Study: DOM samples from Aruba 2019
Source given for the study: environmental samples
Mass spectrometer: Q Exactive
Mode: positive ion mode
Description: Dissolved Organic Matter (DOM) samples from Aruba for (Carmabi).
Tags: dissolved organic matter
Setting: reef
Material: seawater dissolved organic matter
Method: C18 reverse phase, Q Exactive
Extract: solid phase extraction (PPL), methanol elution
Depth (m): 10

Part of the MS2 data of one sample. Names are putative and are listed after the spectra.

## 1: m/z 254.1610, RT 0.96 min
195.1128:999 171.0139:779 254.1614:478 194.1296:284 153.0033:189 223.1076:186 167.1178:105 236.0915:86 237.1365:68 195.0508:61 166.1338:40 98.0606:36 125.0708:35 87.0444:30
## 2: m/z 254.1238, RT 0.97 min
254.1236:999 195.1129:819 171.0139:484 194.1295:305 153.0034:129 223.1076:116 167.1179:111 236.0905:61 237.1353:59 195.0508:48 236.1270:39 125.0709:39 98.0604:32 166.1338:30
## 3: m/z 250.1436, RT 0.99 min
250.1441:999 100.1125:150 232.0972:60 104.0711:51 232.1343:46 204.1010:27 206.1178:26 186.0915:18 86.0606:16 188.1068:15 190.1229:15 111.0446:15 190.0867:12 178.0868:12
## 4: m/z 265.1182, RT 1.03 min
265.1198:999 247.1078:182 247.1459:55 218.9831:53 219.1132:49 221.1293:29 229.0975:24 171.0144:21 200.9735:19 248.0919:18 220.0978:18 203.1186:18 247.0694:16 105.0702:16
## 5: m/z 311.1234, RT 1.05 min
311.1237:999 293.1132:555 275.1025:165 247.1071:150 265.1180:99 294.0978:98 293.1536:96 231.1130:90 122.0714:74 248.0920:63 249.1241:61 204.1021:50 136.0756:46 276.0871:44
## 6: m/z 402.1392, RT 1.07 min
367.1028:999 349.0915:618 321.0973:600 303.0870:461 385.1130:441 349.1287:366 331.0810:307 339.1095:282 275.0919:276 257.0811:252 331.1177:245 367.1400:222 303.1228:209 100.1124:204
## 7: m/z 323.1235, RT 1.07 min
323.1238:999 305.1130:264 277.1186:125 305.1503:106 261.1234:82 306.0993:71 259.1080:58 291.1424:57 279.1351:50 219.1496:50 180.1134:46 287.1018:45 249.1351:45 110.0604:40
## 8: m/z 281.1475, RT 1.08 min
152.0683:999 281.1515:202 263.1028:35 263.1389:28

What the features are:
1 (254.1610): Main product ions: 195.1128 C10H15N2O2+, 194.1296 C10H16N3O+, 167.1178 C9H15N2O+. Ion C11H20N5O2+, likely [M+H]+ of C11H19N5O2; structure open.
Ranked candidates for C11H19N5O2 [M+H]+: 34% Verpacamide A, NC(N)=NCCCC1NC(=O)C2CCCN2C1=O; 66% other
2 (254.1238): Unknown.
3 (250.1436): Composition C14H20NO3+; not identified further.
4 (265.1182): Composition C13H17N2O4+; not identified further.
5 (311.1234): Assigned ions: 294.0978 C14H16NO6+, 293.1132 C14H17N2O5+, 275.1025 C14H15N2O4+, 265.1180 C13H17N2O4+. Ion C14H19N2O6+, likely [M+H]+ of C14H18N2O6; structure open.
6 (402.1392): Composition C17H24NO10+; not identified further.
7 (323.1235): Composition C15H19N2O6+; not identified further.
8 (281.1475): Unknown.
